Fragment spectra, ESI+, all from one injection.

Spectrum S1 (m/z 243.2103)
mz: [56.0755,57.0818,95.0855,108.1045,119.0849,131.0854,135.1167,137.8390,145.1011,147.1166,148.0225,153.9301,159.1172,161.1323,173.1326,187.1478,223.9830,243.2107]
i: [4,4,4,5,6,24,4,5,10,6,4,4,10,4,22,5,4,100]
Composition C18H27+; not identified further. Estimated probability 1.00. Retention 6.8 min.
Peaks: 95.0855 C7H11+ | 119.0849 C9H11+ | 131.0854 C10H11+ | 135.1167 C10H15+ | 145.1011 C11H13+ (C7H14 lost) | 147.1166 C11H15+ (C7H12 lost) | 159.1172 C12H15+ (C6H12 lost) | 161.1323 C12H17+ (C6H10 lost) | 173.1326 C13H17+ (C5H10 lost) | 187.1478 C14H19+ (C4H8 lost) | 243.2107 precursor
Ranked candidates for C18H26 [M+H]+: octadeca-8,10-dien-6,12-diyne, CCCCCC#CC=CC=CC#CCCCCC 0.10 | not listed 0.90

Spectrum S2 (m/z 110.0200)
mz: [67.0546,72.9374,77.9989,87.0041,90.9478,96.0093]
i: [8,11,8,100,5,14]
Not annotated. Retention 6.9 min.

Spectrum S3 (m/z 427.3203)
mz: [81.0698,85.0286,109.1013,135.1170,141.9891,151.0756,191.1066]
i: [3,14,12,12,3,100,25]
Composition C28H43O3+; not identified further. Estimated probability 1.00. Retention 6.9 min.
Peaks: 85.0286 C4H5O2+ | 109.1013 C8H13+ | 135.1170 C10H15+ | 151.0756 C9H11O2+ | 191.1066 C12H15O2+

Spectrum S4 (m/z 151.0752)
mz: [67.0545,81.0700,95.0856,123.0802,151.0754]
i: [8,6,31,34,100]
Composition C9H11O2+; not identified further. May be an in-source fragment. Estimated probability 1.00. Retention 6.9 min.
Peaks: 67.0545 C5H7+ (C4H4O2 lost) | 81.0700 C6H9+ (C3H2O2 lost) | 95.0856 C7H11+ (C2O2 lost) | 123.0802 C8H11O+ (CO lost) | 151.0754 precursor

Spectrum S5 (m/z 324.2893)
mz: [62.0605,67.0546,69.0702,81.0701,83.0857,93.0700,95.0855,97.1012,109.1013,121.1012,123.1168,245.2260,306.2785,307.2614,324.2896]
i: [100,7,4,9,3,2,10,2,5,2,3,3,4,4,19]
Lipid NAE 18:2 (C20H37NO2, [M+H]+); chains and positions are not fixed. Estimated probability 0.99. Retention 6.9 min.
Peaks: 62.0605 C2H8NO+ | 67.0546 C5H7+ | 81.0701 C6H9+ | 95.0855 C7H11+ | 109.1013 C8H13+ | 324.2896 precursor

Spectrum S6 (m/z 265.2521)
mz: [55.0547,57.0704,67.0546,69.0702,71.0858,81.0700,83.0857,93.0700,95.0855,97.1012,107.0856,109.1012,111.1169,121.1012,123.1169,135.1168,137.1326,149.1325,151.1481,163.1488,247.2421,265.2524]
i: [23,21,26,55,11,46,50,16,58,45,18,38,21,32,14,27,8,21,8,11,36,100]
FA 18:1, C18H34O2, [M+H-H2O]+ (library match). Retention 6.9 min.
Peaks: 55.0547 C4H7+ | 57.0704 C4H9+ | 67.0546 C5H7+ | 69.0702 C5H9+ | 71.0858 C5H11+ | 81.0700 C6H9+ | 83.0857 C6H11+ | 93.0700 C7H9+ | 95.0855 C7H11+ | 97.1012 C7H13+ | 107.0856 C8H11+ | 109.1012 C8H13+ | 111.1169 C8H15+ | 121.1012 C9H13+ | 123.1169 C9H15+ | 135.1168 C10H15+ | 137.1326 C10H17+ | 149.1325 C11H17+ | 151.1481 C11H19+ | 163.1488 C12H19+ | 247.2421 C18H31+ (H2O lost) | 265.2524 precursor

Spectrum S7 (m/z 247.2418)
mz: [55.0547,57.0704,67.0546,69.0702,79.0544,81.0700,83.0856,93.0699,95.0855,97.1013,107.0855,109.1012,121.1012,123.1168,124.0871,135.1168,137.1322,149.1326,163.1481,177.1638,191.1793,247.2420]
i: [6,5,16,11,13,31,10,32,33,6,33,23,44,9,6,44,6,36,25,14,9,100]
Composition C18H31+; not identified further. Estimated probability 1.00. Retention 7.0 min.
Peaks: 55.0547 C4H7+ | 57.0704 C4H9+ | 67.0546 C5H7+ | 69.0702 C5H9+ | 79.0544 C6H7+ | 81.0700 C6H9+ | 83.0856 C6H11+ | 93.0699 C7H9+ | 95.0855 C7H11+ | 97.1013 C7H13+ | 107.0855 C8H11+ | 109.1012 C8H13+ | 121.1012 C9H13+ | 123.1168 C9H15+ | 135.1168 C10H15+ | 137.1322 C10H17+ | 149.1326 C11H17+ (C7H14 lost) | 163.1481 C12H19+ (C6H12 lost) | 177.1638 C13H21+ (C5H10 lost) | 191.1793 C14H23+ (C4H8 lost) | 247.2420 precursor

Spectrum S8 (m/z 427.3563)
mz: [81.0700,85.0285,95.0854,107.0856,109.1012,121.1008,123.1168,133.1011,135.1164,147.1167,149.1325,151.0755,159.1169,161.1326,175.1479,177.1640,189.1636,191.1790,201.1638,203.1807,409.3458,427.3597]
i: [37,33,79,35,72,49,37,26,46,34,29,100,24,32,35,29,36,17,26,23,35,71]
Unassigned. Retention 7.0 min.

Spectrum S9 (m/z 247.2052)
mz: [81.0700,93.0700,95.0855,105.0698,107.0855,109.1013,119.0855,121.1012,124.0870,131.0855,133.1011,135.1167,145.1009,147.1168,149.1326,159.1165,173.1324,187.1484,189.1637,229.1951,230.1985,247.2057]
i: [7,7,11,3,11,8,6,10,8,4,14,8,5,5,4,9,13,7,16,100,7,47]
Composition C17H27O+; not identified further. Estimated probability 1.00. Retention 7.1 min.
Peaks: 81.0700 C6H9+ | 93.0700 C7H9+ | 95.0855 C7H11+ | 107.0855 C8H11+ | 109.1013 C8H13+ | 119.0855 C9H11+ | 121.1012 C9H13+ | 133.1011 C10H13+ | 135.1167 C10H15+ | 145.1009 C11H13+ | 147.1168 C11H15+ | 159.1165 C12H15+ (C5H12O lost) | 173.1324 C13H17+ (C4H10O lost) | 187.1484 C14H19+ (C3H8O lost) | 189.1637 C14H21+ (C3H6O lost) | 229.1951 C17H25+ (H2O lost) | 247.2057 precursor
Ranked candidates for C17H26O [M+H]+: CC(=O)CC1(C)C2CC3(CC=C2C)C(C)CCC13 0.13 | CCC=CCC=CCC=CCC=CCCC(C)=O (in silico) 0.03 | not listed 0.84

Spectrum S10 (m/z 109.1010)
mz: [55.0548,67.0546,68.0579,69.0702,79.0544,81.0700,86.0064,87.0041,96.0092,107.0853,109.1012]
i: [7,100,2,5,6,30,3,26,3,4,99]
Composition C8H13+; not identified further. Estimated probability 1.00. Retention 7.1 min.
Peaks: 55.0548 C4H7+ (C4H6 lost) | 67.0546 C5H7+ (C3H6 lost) | 69.0702 C5H9+ (C3H4 lost) | 79.0544 C6H7+ (C2H6 lost) | 81.0700 C6H9+ (C2H4 lost) | 109.1012 precursor

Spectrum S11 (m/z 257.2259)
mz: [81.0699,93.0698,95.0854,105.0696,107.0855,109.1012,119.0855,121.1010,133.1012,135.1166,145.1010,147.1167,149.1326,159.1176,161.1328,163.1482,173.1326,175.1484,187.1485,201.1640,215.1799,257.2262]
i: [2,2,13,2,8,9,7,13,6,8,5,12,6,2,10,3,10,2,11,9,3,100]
Composition C19H29+; not identified further. Estimated probability 1.00. Retention 7.1 min.
Peaks: 81.0699 C6H9+ | 93.0698 C7H9+ | 95.0854 C7H11+ | 105.0696 C8H9+ | 107.0855 C8H11+ | 109.1012 C8H13+ | 119.0855 C9H11+ | 121.1010 C9H13+ | 133.1012 C10H13+ | 135.1166 C10H15+ | 145.1010 C11H13+ | 147.1167 C11H15+ | 149.1326 C11H17+ | 159.1176 C12H15+ (C7H14 lost) | 161.1328 C12H17+ (C7H12 lost) | 163.1482 C12H19+ (C7H10 lost) | 173.1326 C13H17+ (C6H12 lost) | 175.1484 C13H19+ (C6H10 lost) | 187.1485 C14H19+ (C5H10 lost) | 201.1640 C15H21+ (C4H8 lost) | 215.1799 C16H23+ (C3H6 lost) | 257.2262 precursor

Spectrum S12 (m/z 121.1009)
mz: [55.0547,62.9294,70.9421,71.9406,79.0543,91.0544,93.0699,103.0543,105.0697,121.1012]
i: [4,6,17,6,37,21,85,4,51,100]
Composition C9H13+; not identified further. Estimated probability 1.00. Retention 7.1 min.
Peaks: 55.0547 C4H7+ (C5H6 lost) | 79.0543 C6H7+ (C3H6 lost) | 91.0544 C7H7+ (C2H6 lost) | 93.0699 C7H9+ (C2H4 lost) | 105.0697 C8H9+ (CH4 lost) | 121.1012 precursor

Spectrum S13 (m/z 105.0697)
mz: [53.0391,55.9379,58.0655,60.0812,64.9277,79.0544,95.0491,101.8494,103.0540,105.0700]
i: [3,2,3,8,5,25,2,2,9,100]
Composition C8H9+; not identified further. Estimated probability 1.00. Retention 7.1 min.
Peaks: 53.0391 C4H5+ (C4H4 lost) | 79.0544 C6H7+ (C2H2 lost) | 105.0700 precursor

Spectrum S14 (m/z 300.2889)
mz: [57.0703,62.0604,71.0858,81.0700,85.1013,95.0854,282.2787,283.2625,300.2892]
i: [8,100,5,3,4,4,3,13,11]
[M+H]+, C18H37NO2, CCCCCCCCCCCCCCCC(=O)NCCO, Palmitoylethanolamide [level 2] The spectrum does not place double bonds or branches. Retention 7.2 min.
Peaks: 57.0703 C4H9+ | 62.0604 C2H8NO+ | 71.0858 C5H11+ | 81.0700 C6H9+ | 85.1013 C6H13+ | 95.0854 C7H11+ | 282.2787 C18H36NO+ (H2O lost) | 283.2625 C18H35O2+ (NH3 lost) | 300.2892 precursor

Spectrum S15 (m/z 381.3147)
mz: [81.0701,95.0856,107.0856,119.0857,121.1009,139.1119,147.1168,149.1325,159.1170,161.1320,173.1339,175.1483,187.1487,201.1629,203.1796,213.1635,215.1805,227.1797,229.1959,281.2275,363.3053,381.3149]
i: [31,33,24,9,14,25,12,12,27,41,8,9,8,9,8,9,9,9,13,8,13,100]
Composition C27H41O+; not identified further. Estimated probability 1.00. Retention 7.2 min.
Peaks: 81.0701 C6H9+ | 95.0856 C7H11+ | 107.0856 C8H11+ | 119.0857 C9H11+ | 121.1009 C9H13+ | 139.1119 C9H15O+ | 147.1168 C11H15+ | 149.1325 C11H17+ | 159.1170 C12H15+ | 161.1320 C12H17+ | 175.1483 C13H19+ | 187.1487 C14H19+ | 201.1629 C15H21+ | 203.1796 C15H23+ | 213.1635 C16H21+ | 227.1797 C17H23+ | 229.1959 C17H25+ | 281.2275 C21H29+ | 363.3053 C27H39+ (H2O lost) | 381.3149 precursor
Ranked candidates for C27H42O2 [M+H-H2O]+: CC(C=O)=CCCC(C)C1CCC2C3CC=C4CC(O)CCC4(C)C3CCC12C 0.20 | CC(CCC(=O)C(C)(C)O)C1CCC2C3=CC=C4CCCCC4(C)C3CCC21C 0.14 | CC(=O)CCCC=C(C)C1CCC2C3CC=C4CC(O)CCC4(C)C3CCC12C 0.12 | 24-keto-25dehydrocholesterol, C=C(C)C(=O)CCC(C)C1CCC2C3CC=C4CC(O)CCC4(C)C3CCC12C 0.07 | not listed 0.47

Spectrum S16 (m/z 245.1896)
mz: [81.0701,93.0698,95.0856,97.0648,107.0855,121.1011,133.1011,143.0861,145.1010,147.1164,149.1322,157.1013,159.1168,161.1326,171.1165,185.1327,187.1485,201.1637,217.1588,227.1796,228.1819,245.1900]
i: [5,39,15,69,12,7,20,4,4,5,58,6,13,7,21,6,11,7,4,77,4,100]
Composition C17H25O+; not identified further. Estimated probability 1.00. Retention 7.3 min.
Peaks: 81.0701 C6H9+ | 93.0698 C7H9+ | 95.0856 C7H11+ | 97.0648 C6H9O+ | 107.0855 C8H11+ | 121.1011 C9H13+ | 133.1011 C10H13+ | 143.0861 C11H11+ | 145.1010 C11H13+ | 147.1164 C11H15+ (C6H10O lost) | 149.1322 C11H17+ (C6H8O lost) | 157.1013 C12H13+ (C5H12O lost) | 159.1168 C12H15+ (C5H10O lost) | 161.1326 C12H17+ (C5H8O lost) | 171.1165 C13H15+ (C4H10O lost) | 185.1327 C14H17+ (C3H8O lost) | 187.1485 C14H19+ (C3H6O lost) | 201.1637 C15H21+ (C2H4O lost) | 217.1588 C15H21O+ (C2H4 lost) | 227.1796 C17H23+ (H2O lost) | 245.1900 precursor

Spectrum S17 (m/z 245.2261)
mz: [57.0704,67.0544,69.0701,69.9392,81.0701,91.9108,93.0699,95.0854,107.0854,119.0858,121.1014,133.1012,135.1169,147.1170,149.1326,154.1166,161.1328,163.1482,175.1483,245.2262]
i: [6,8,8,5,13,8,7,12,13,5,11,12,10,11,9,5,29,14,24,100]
Composition C18H29+; not identified further. Estimated probability 1.00. Retention 7.3 min.
Peaks: 57.0704 C4H9+ | 67.0544 C5H7+ | 69.0701 C5H9+ | 81.0701 C6H9+ | 93.0699 C7H9+ | 95.0854 C7H11+ | 107.0854 C8H11+ | 119.0858 C9H11+ | 121.1014 C9H13+ | 133.1012 C10H13+ | 135.1169 C10H15+ | 147.1170 C11H15+ (C7H14 lost) | 149.1326 C11H17+ (C7H12 lost) | 161.1328 C12H17+ (C6H12 lost) | 163.1482 C12H19+ (C6H10 lost) | 175.1483 C13H19+ (C5H10 lost) | 245.2262 precursor

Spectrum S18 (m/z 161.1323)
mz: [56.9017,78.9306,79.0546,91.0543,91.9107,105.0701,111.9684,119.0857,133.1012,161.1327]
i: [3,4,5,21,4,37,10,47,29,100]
Composition C12H17+; not identified further. Estimated probability 1.00. Retention 7.9 min.
Peaks: 79.0546 C6H7+ (C6H10 lost) | 91.0543 C7H7+ (C5H10 lost) | 105.0701 C8H9+ (C4H8 lost) | 119.0857 C9H11+ (C3H6 lost) | 133.1012 C10H13+ (C2H4 lost) | 161.1327 precursor

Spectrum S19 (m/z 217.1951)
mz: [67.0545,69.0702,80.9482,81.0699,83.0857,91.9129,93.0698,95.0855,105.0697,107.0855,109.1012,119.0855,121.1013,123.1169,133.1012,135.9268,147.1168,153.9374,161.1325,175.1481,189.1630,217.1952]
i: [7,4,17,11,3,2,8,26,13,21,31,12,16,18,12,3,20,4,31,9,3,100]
Composition C16H25+; not identified further. Estimated probability 1.00. Retention 7.9 min.
Peaks: 67.0545 C5H7+ | 69.0702 C5H9+ | 81.0699 C6H9+ | 83.0857 C6H11+ | 93.0698 C7H9+ | 95.0855 C7H11+ | 105.0697 C8H9+ | 107.0855 C8H11+ | 109.1012 C8H13+ | 119.0855 C9H11+ (C7H14 lost) | 121.1013 C9H13+ (C7H12 lost) | 123.1169 C9H15+ (C7H10 lost) | 133.1012 C10H13+ (C6H12 lost) | 147.1168 C11H15+ (C5H10 lost) | 161.1325 C12H17+ (C4H8 lost) | 175.1481 C13H19+ (C3H6 lost) | 189.1630 C14H21+ (C2H4 lost) | 217.1952 precursor

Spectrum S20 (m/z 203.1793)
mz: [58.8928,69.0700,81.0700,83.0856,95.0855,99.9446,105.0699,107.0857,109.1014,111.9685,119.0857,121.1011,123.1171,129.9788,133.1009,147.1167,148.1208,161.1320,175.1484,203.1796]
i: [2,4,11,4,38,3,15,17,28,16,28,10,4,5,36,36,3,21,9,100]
Composition C15H23+; not identified further. Estimated probability 1.00. Retention 7.9 min.
Peaks: 69.0700 C5H9+ | 81.0700 C6H9+ | 83.0856 C6H11+ | 95.0855 C7H11+ | 105.0699 C8H9+ (C7H14 lost) | 107.0857 C8H11+ (C7H12 lost) | 109.1014 C8H13+ (C7H10 lost) | 119.0857 C9H11+ (C6H12 lost) | 121.1011 C9H13+ (C6H10 lost) | 123.1171 C9H15+ (C6H8 lost) | 133.1009 C10H13+ (C5H10 lost) | 147.1167 C11H15+ (C4H8 lost) | 161.1320 C12H17+ (C3H6 lost) | 175.1484 C13H19+ (C2H4 lost) | 203.1796 precursor

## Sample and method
Sample origin: Mus musculus
Instrument: Q Exactive
Setting: chronic disruption of rhythms
Social defeat: SD
Time: day 62
Strain: C57BL/6N
Method: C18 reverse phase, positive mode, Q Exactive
Material: feces
Latitude and longitude as deposited: 40.10 N, 107.25 W
Treatment: vehicle (borate-buffered saline)
Study: ONR Primary - Stool
